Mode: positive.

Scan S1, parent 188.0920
m/z 82.0654 <0.100> (C5H8N+); 83.0494 <0.236> (C5H7O+); 84.0446 <0.468> (C4H6NO+); 85.0285 <0.092> (C4H5O2+); 86.0603 <0.120> (C4H8NO+); 98.0602 <0.071> (C5H8NO+ (C3H6O3 lost)); 110.0603 <0.169> (C6H8NO+ (C2H6O3 lost)); 111.0442 <0.508> (C6H7O2+ (C2H7NO2 lost)); 114.0552 <0.137> (C5H8NO2+ (C3H6O2 lost)); 126.0552 <0.424> (C6H8NO2+ (C2H6O2 lost)); 128.0708 <1.000> (C6H10NO2+ (C2H4O2 lost)); 129.0550 <0.069> (C6H9O3+ (C2H5NO lost)); 142.0863 <0.115> (C7H12NO2+ (CH2O2 lost)); 146.0814 <0.241> (C6H12NO3+ (C2H2O lost)); 152.0709 <0.103> (C8H10NO2+ (2 H2O lost)); 156.0659 <0.086> (C7H10NO3+ (CH4O lost)); 170.0815 <0.373> (C8H12NO3+ (H2O lost)); 188.0920 <0.235> (C8H14NO4+ precursor).
The ion is C8H14NO4+. Class: Organooxygen compounds. Confidence 1.00. Elutes at 0.8 min.

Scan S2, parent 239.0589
m/z 75.0444 <0.226> (C3H7O2+); 83.0130 <0.103> (C4H3O2+); 84.0809 <0.014>; 85.0288 <0.010>; 89.0599 <0.076> (C4H9O2+); 101.0235 <0.108> (C4H5O3+); 105.0338 <0.011>; 115.0392 <1.000> (C5H7O3+); 117.0548 <0.022>; 129.0548 <0.111> (C6H9O3+); 133.0860 <0.029>; 175.0607 <0.054> (C7H11O5+ (CH4OS lost)); 221.0943 <0.013>.
Best ion formula, uncertain: C8H15O6S+. Confidence 0.69. Elutes at 0.8 min.

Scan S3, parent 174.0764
m/z 82.0290 <0.025>; 86.0603 <0.161> (C4H8NO+ (C3H4O3 lost)); 88.0759 <0.084> (C4H10NO+ (C3H2O3 lost)); 96.0445 <0.189> (C5H6NO+ (C2H6O3 lost)); 97.0286 <0.027>; 97.0648 <0.016>; 98.0602 <0.038>; 100.0394 <0.139> (C4H6NO2+ (C3H6O2 lost)); 113.9638 <0.030>; 114.0552 <0.264> (C5H8NO2+ (C2H4O2 lost)); 114.0914 <0.020>; 126.0552 <0.017>; 128.0708 <1.000> (C6H10NO2+ (CH2O2 lost)); 132.0657 <0.680> (C5H10NO3+ (C2H2O lost)); 142.0501 <0.183> (C6H8NO3+ (CH4O lost)); 146.0601 <0.018>; 156.0657 <0.298> (C7H10NO3+ (H2O lost)); 174.0763 <0.161> (C7H12NO4+ precursor).
Likely formula C7H11NO4 ([M+H]+, ion C7H12NO4+). Class: Carboxylic acids and derivatives. Confidence 1.00. Elutes at 0.8 min.

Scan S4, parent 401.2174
m/z 83.0494 <0.114> (C5H7O+); 101.0598 <0.406> (C5H9O2+); 111.0442 <0.640> (C6H7O2+); 129.0547 <0.692> (C6H9O3+); 133.1724 <0.023>; 147.0653 <0.454> (C6H11O4+); 183.1019 <0.320> (C10H15O3+); 201.1123 <1.000> (C10H17O4+); 216.0939 <0.021>; 255.1597 <0.092> (C14H23O4+); 329.1594 <0.064> (C16H25O7+ (C4H8O lost)); 347.9291 <0.025>; 401.2151 <0.059> (C20H33O8+ precursor).
The ion is C20H33O8+. Class: Carboxylic acids and derivatives. Confidence 1.00. Elutes at 0.3 min.

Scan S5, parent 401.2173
m/z 83.0495 <0.107> (C5H7O+); 101.0599 <0.308> (C5H9O2+); 111.0442 <0.659> (C6H7O2+); 119.0864 <0.039>; 129.0548 <0.766> (C6H9O3+); 147.0654 <0.469> (C6H11O4+); 183.1019 <0.293> (C10H15O3+); 201.1123 <1.000> (C10H17O4+); 255.1592 <0.090> (C14H23O4+); 283.0814 <0.031>; 401.2180 <0.059> (C20H33O8+ precursor).
The ion is C20H33O8+. Class: Carboxylic acids and derivatives. Confidence 1.00. Elutes at 0.4 min.

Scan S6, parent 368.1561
m/z 84.0446 <0.144> (C4H6NO+); 96.0446 <0.164> (C5H6NO+); 97.0287 <0.148> (C5H5O2+); 98.0602 <0.208> (C5H8NO+); 111.0443 <0.171> (C6H7O2+); 126.0552 <0.748> (C6H8NO2+); 127.0391 <0.114> (C6H7O3+); 138.0552 <1.000> (C7H8NO2+); 144.0658 <0.901> (C6H10NO3+); 168.0659 <0.352> (C8H10NO3+); 186.0764 <0.910> (C8H12NO4+); 192.0660 <0.134> (C10H10NO3+); 204.0870 <0.861> (C8H14NO5+); 210.0763 <0.111>; 270.0984 <0.170> (C12H16NO6+ (C2H10O4 lost)); 290.1250 <0.159>; 332.1360 <0.208>; 351.1126 <0.179>.
Likely formula C14H25NO10 ([M+H]+, ion C14H26NO10+). Confidence 0.97. Elutes at 0.8 min.

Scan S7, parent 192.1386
m/z 86.0602 <0.010>; 91.0543 <0.017>; 96.0444 <0.008>; 98.0601 <0.010>; 99.0441 <0.009>; 100.0758 <0.039> (C5H10NO+ (C7H8 lost)); 109.0649 <0.018>; 114.0552 <0.013>; 118.0865 <0.013>; 119.0493 <0.654> (C8H7O+ (C4H11N lost)); 128.0707 <0.016>; 132.0657 <0.011>; 156.0654 <0.011>; 164.1072 <0.009>; 174.0763 <0.008>; 174.0917 <0.011>; 174.1129 <0.010>; 192.1384 <1.000> (C12H18NO+ precursor).
The ion is C12H18NO+. Class: Benzene and substituted derivatives. Confidence 1.00. Elutes at 0.8 min.

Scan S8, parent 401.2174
m/z 83.0494 <0.081> (C5H7O+); 101.0598 <0.381> (C5H9O2+); 105.0700 <0.033>; 111.0442 <0.720> (C6H7O2+); 127.8866 <0.029>; 129.0548 <0.761> (C6H9O3+); 137.1195 <0.025>; 147.0654 <0.482> (C6H11O4+); 183.1016 <0.301> (C10H15O3+); 193.8919 <0.032>; 201.1123 <1.000> (C10H17O4+); 255.1594 <0.066> (C14H23O4+); 311.1516 <0.033>; 329.1598 <0.033>; 352.2676 <0.028>; 401.2194 <0.041> (C20H33O8+ precursor).
The ion is C20H33O8+. Class: Carboxylic acids and derivatives. Confidence 1.00. Elutes at 0.2 min.

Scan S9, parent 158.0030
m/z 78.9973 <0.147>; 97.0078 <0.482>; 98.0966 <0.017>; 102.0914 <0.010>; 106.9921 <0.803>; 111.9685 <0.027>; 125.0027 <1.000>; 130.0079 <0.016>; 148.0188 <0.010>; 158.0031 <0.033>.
Not annotated. Elutes at 0.6 min.

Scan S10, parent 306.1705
m/z 102.0553 <0.014> (C4H8NO2+); 121.0285 <0.019> (C7H5O2+); 126.0549 <0.019> (C6H8NO2+); 129.0184 <0.043> (C5H5O4+); 130.0219 <0.025>; 130.0867 <0.017> (C6H12NO2+); 138.0552 <0.016> (C7H8NO2+); 144.0657 <0.012> (C6H10NO3+); 151.0754 <0.013> (C9H11O2+); 181.0495 <0.013> (C9H9O4+); 225.1277 <0.014> (C16H17O+ (CH7NO3 lost)); 243.1377 <0.021> (C16H19O2+ (CH5NO2 lost)); 260.1307 <0.016>; 262.1808 <0.025> (C16H24NO2+ (CO2 lost)); 288.1317 <0.012>; 288.1628 <0.016>; 289.1469 <0.026>; 306.1711 <1.000> (C17H24NO4+ precursor).
The ion is C17H24NO4+. Confidence 0.95. Elutes at 0.8 min.

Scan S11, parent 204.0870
m/z 83.0494 <0.052> (C5H7O+); 84.0446 <0.333> (C4H6NO+); 96.0446 <0.179> (C5H6NO+); 97.0287 <0.101> (C5H5O2+); 98.0602 <0.215> (C5H8NO+); 99.0442 <0.091> (C5H7O2+); 109.0285 <0.067> (C6H5O2+ (C2H9NO3 lost)); 111.0442 <0.049> (C6H7O2+ (C2H7NO3 lost)); 126.0552 <0.736> (C6H8NO2+ (C2H6O3 lost)); 127.0391 <0.077> (C6H7O3+ (C2H7NO2 lost)); 128.9510 <0.270>; 138.0552 <1.000> (C7H8NO2+ (CH6O3 lost)); 144.0658 <0.547> (C6H10NO3+ (C2H4O2 lost)); 146.9616 <0.100>; 162.0769 <0.069> (C6H12NO4+ (C2H2O lost)); 168.0659 <0.216> (C8H10NO3+ (2 H2O lost)); 186.0762 <0.186> (C8H12NO4+ (H2O lost)); 204.0857 <0.087> (C8H14NO5+ precursor).
The ion is C8H14NO5+. Confidence 1.00. Elutes at 0.8 min.

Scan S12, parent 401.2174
m/z 83.0494 <0.080> (C5H7O+); 101.0598 <0.331> (C5H9O2+); 102.0299 <0.026>; 111.0442 <0.541> (C6H7O2+); 129.0548 <0.609> (C6H9O3+); 147.0653 <0.441> (C6H11O4+); 183.1020 <0.245> (C10H15O3+); 201.1124 <1.000> (C10H17O4+); 255.1595 <0.056> (C14H23O4+); 329.1603 <0.030>; 377.4015 <0.026>; 378.8740 <0.025>; 401.2191 <0.050> (C20H33O8+ precursor).
The ion is C20H33O8+. Class: Carboxylic acids and derivatives. Confidence 1.00. Elutes at 0.1 min.

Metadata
Source given for the study: environmental samples
Instrument: Q Exactive
Preparation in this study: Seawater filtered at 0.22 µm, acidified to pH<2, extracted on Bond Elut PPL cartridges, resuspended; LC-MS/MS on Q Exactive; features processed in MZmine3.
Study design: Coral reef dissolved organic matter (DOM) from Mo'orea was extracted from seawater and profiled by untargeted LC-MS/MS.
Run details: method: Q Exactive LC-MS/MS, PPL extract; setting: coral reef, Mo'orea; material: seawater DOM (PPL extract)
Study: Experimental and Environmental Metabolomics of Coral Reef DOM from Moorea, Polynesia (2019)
